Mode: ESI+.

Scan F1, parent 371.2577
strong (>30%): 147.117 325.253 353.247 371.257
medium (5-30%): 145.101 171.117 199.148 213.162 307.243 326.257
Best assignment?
Ion formula C24H35O3+; adduct and structure open. Class: Steroids and steroid derivatives. Possibly formed in the source. (p = 1.00). Retention 5.2 min.
Peak formulas, by exact mass: 145.101 C11H13+; 147.117 C11H15+; 171.117 C13H15+; 199.148 C15H19+; 213.162 C16H21+; 307.243 C23H31+ (loss of CH2O2 + H2O); 325.253 C23H33O+ (loss of CH2O2); 353.247 C24H33O2+ (loss of H2O); 371.257 precursor

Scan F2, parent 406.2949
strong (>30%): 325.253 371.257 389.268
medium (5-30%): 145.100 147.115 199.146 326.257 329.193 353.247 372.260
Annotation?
Likely formula C24H36O4 ([M+NH4]+, ion C24H40NO4+). Class: Steroids and steroid derivatives. (p = 0.97). Retention 5.2 min.
Candidates for C24H36O4 [M+NH4]+, with the chance of each: 3,12-Diketocholanic acid, CC(CCC(=O)O)C1CCC2C3CCC4CC(=O)CCC4(C)C3CC(=O)C12C 0.45; 3,7-Diketocholanic acid, CC(CCC(=O)O)C1CCC2C3C(=O)CC4CC(=O)CCC4(C)C3CCC12C 0.07; other 0.48
Peak formulas, by exact mass: 325.253 C23H33O+ (loss of CH7NO3); 353.247 C24H33O2+ (loss of 2 H2O + NH3); 371.257 C24H35O3+ (loss of H2O + NH3); 389.268 C24H37O4+ (loss of NH3)

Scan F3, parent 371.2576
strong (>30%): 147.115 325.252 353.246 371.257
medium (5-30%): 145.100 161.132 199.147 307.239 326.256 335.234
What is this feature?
Ion formula C24H35O3+; adduct and structure open. Class: Steroids and steroid derivatives. Possibly formed in the source. (p = 1.00). Retention 5.2 min.
Peak formulas, by exact mass: 161.132 C12H17+; 199.147 C15H19+; 325.252 C23H33O+ (loss of CH2O2); 353.246 C24H33O2+ (loss of H2O); 371.257 precursor

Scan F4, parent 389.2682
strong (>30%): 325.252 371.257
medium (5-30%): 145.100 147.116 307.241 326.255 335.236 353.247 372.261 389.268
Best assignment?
Ion formula C24H37O4+; adduct and structure open. Class: Steroids and steroid derivatives. (p = 1.00). Retention 5.2 min.
Peak formulas, by exact mass: 145.100 C11H13+; 147.116 C11H15+; 307.241 C23H31+ (loss of CH6O4); 325.252 C23H33O+ (loss of CH2O2 + H2O); 335.236 C24H31O+ (loss of 3 H2O); 353.247 C24H33O2+ (loss of 2 H2O); 371.257 C24H35O3+ (loss of H2O); 389.268 precursor

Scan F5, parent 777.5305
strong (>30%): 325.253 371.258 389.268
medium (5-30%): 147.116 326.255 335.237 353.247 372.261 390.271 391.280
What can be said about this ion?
Ion formula C48H73O8+; adduct and structure open. Class: Steroids and steroid derivatives. (p = 1.00). Retention 5.2 min.
Peak formulas, by exact mass: 147.116 C11H15+; 325.253 C23H33O+; 335.237 C24H31O+; 353.247 C24H33O2+; 371.258 C24H35O3+; 389.268 C24H37O4+

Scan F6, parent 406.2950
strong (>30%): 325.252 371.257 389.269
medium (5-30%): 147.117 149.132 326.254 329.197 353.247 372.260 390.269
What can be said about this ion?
Likely formula C24H36O4 ([M+NH4]+, ion C24H40NO4+). Class: Steroids and steroid derivatives. (p = 0.98). Retention 5.2 min.
Candidates for C24H36O4 [M+NH4]+, with the chance of each: 3,12-Diketocholanic acid, CC(CCC(=O)O)C1CCC2C3CCC4CC(=O)CCC4(C)C3CC(=O)C12C 0.40; 3,7-Diketocholanic acid, CC(CCC(=O)O)C1CCC2C3C(=O)CC4CC(=O)CCC4(C)C3CCC12C 0.03; other 0.57
Peak formulas, by exact mass: 147.117 C11H15+; 149.132 C11H17+; 325.252 C23H33O+ (loss of CH7NO3); 353.247 C24H33O2+ (loss of 2 H2O + NH3); 371.257 C24H35O3+ (loss of H2O + NH3); 389.269 C24H37O4+ (loss of NH3)

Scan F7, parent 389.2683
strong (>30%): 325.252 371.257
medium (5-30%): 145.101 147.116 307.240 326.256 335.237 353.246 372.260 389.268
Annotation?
Ion formula C24H37O4+; adduct and structure open. Class: Steroids and steroid derivatives. (p = 1.00). Retention 5.2 min.
Peak formulas, by exact mass: 145.101 C11H13+; 147.116 C11H15+; 307.240 C23H31+ (loss of CH6O4); 325.252 C23H33O+ (loss of CH2O2 + H2O); 335.237 C24H31O+ (loss of 3 H2O); 353.246 C24H33O2+ (loss of 2 H2O); 371.257 C24H35O3+ (loss of H2O); 389.268 precursor

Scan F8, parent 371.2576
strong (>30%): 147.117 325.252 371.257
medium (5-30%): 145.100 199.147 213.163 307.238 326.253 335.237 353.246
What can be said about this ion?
Ion formula C24H35O3+; adduct and structure open. Class: Steroids and steroid derivatives. Possibly formed in the source. (p = 1.00). Retention 5.2 min.
Peak formulas, by exact mass: 145.100 C11H13+; 147.117 C11H15+; 199.147 C15H19+; 213.163 C16H21+; 325.252 C23H33O+ (loss of CH2O2); 335.237 C24H31O+ (loss of 2 H2O); 353.246 C24H33O2+ (loss of H2O); 371.257 precursor

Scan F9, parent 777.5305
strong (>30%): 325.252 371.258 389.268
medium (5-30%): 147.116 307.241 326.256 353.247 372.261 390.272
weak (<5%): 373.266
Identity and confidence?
Ion formula C48H73O8+; adduct and structure open. Class: Steroids and steroid derivatives. (p = 1.00). Retention 5.2 min.
Peak formulas, by exact mass: 147.116 C11H15+; 307.241 C23H31+; 325.252 C23H33O+; 353.247 C24H33O2+; 371.258 C24H35O3+; 389.268 C24H37O4+

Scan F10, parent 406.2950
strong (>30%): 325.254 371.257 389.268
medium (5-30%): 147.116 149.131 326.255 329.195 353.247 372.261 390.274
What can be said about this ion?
Ion formula C24H40NO4+; adduct and structure open. Class: Steroids and steroid derivatives. (p = 1.00). Retention 5.2 min.
Peak formulas, by exact mass: 147.116 C11H15+; 149.131 C11H17+; 325.254 C23H33O+ (loss of CH7NO3); 353.247 C24H33O2+ (loss of 2 H2O + NH3); 371.257 C24H35O3+ (loss of H2O + NH3); 389.268 C24H37O4+ (loss of NH3)

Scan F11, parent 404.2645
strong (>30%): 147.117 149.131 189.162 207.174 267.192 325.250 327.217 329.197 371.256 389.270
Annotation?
Likely formula C20H34O7 ([M+NH4]+, ion C20H38NO7+). (p = 0.95). Retention 5.3 min.
Peak formulas, by exact mass: 147.117 C11H15+; 149.131 C11H17+; 189.162 C14H21+; 207.174 C14H23O+; 327.217 C18H31O5+ (loss of C2H7NO2); 329.197 C17H29O6+ (loss of C3H9NO)

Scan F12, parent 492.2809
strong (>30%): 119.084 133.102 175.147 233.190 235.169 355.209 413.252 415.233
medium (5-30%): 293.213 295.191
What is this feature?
Ion formula C23H42NO10+; adduct and structure open. (p = 0.94). Retention 5.4 min.
Peak formulas, by exact mass: 133.102 C10H13+; 175.147 C13H19+; 233.190 C16H25O+; 235.169 C15H23O2+; 293.213 C21H27N+•; 295.191 C17H27O4+; 355.209 C19H31O6+; 413.252 C22H37O7+ (loss of CH5NO3); 415.233 C21H35O8+ (loss of C2H7NO2)

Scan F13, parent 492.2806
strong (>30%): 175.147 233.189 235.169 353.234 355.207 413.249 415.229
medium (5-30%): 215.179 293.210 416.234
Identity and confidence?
Likely formula C23H38O10 ([M+NH4]+, ion C23H42NO10+). Class: Carboxylic acids and derivatives. (p = 0.92). Retention 5.4 min.
Peak formulas, by exact mass: 175.147 C13H19+; 215.179 C16H23+; 233.189 C16H25O+; 235.169 C15H23O2+; 293.210 C18H29O3+; 415.229 C21H35O8+ (loss of C2H7NO2)

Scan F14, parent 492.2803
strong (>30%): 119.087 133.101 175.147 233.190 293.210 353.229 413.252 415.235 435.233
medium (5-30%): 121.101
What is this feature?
Likely formula C23H38O10 ([M+NH4]+, ion C23H42NO10+). (p = 0.90). Retention 5.4 min.
Peak formulas, by exact mass: 121.101 C9H13+; 133.101 C10H13+; 175.147 C13H19+; 233.190 C16H25O+; 293.210 C18H29O3+; 413.252 C22H37O7+ (loss of CH5NO3)

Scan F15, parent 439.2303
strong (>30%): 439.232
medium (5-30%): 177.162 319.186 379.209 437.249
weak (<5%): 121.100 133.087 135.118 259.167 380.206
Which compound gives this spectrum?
Likely formula C21H36O8 ([M+Na]+, ion C21H36NaO8+). Class: Carboxylic acids and derivatives. (p = 0.95). Retention 5.8 min.
Peak formulas, by exact mass: 121.100 C9H13+; 135.118 C10H15+; 259.167 C15H24NaO2+; 319.186 C17H28NaO4+; 379.209 C19H32NaO6+ (loss of C2H4O2); 439.232 precursor

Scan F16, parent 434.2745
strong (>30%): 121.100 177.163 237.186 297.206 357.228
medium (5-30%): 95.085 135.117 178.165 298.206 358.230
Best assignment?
Likely formula C21H36O8 ([M+NH4]+, ion C21H40NO8+). Class: Carboxylic acids and derivatives. (p = 0.98). Retention 5.8 min.
Candidates for C21H36O8 [M+NH4]+, with the chance of each: [7-acetyloxy-4,4-bis(3-acetyloxypropyl)heptyl] acetate, CC(=O)OCCCC(CCCOC(C)=O)(CCCOC(C)=O)CCCOC(C)=O 0.08; [(2S,3S,4R)-2,3,4-triacetyloxytridecyl] acetate, CCCCCCCCCC(OC(C)=O)C(OC(C)=O)C(COC(C)=O)OC(C)=O 0.05; other 0.87
Peak formulas, by exact mass: 95.085 C7H11+; 121.100 C9H13+; 135.117 C10H15+; 177.163 C13H21+; 297.206 C17H29O4+; 357.228 C19H33O6+ (loss of C2H7NO2)

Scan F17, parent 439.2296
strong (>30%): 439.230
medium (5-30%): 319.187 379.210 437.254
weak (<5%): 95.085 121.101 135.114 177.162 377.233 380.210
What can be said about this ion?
Likely formula C21H36O8 ([M+Na]+, ion C21H36NaO8+). Class: Carboxylic acids and derivatives. (p = 0.95). Retention 5.8 min.
Peak formulas, by exact mass: 95.085 C7H11+; 121.101 C9H13+; 177.162 C13H21+; 319.187 C17H28NaO4+; 439.230 precursor

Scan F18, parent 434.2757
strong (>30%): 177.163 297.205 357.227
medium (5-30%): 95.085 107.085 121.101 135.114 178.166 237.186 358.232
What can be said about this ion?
Likely formula C21H36O8 ([M+NH4]+, ion C21H40NO8+). Class: Carboxylic acids and derivatives. (p = 0.99). Retention 5.8 min.
Candidates for C21H36O8 [M+NH4]+, with the chance of each: [7-acetyloxy-4,4-bis(3-acetyloxypropyl)heptyl] acetate, CC(=O)OCCCC(CCCOC(C)=O)(CCCOC(C)=O)CCCOC(C)=O 0.08; [(2S,3S,4R)-2,3,4-triacetyloxytridecyl] acetate, CCCCCCCCCC(OC(C)=O)C(OC(C)=O)C(COC(C)=O)OC(C)=O 0.05; other 0.87
Peak formulas, by exact mass: 95.085 C7H11+; 107.085 C8H11+; 121.101 C9H13+; 177.163 C13H21+; 297.205 C17H29O4+; 357.227 C19H33O6+ (loss of C2H7NO2)

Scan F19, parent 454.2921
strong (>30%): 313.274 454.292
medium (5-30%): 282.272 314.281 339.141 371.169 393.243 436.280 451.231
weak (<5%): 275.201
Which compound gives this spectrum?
LPE 16:0, C21H44NO7P, [M+H]+; lysophosphatidylethanolamine by its class-specific fragments. Retention 5.8 min.
Peak formulas, by exact mass: 275.201 C18H27O2+; 313.274 C19H37O3+; 436.280 C21H43NO6P+ (loss of H2O); 454.292 precursor

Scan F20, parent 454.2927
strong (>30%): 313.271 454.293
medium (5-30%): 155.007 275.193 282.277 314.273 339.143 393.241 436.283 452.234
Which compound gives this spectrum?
LPE 16:0, C21H44NO7P, [M+H]+; lysophosphatidylethanolamine by its class-specific fragments. Retention 5.9 min.
Peak formulas, by exact mass: 313.271 C19H37O3+; 393.241 C19H38O6P+ (loss of C2H7NO); 436.283 C21H43NO6P+ (loss of H2O); 454.293 precursor

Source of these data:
Sample origin: Homo sapiens
Instrument: maXis impact HD
Preparation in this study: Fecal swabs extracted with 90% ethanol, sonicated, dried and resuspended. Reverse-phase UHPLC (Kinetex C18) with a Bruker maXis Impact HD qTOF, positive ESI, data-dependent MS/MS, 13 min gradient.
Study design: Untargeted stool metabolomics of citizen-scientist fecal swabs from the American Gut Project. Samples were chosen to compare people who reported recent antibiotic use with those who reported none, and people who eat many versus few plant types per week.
Extract: 90% ethanol-water
Material: stool (fecal swab)
Method: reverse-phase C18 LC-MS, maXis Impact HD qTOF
Project: American Gut Phase 1 - Metabolomics
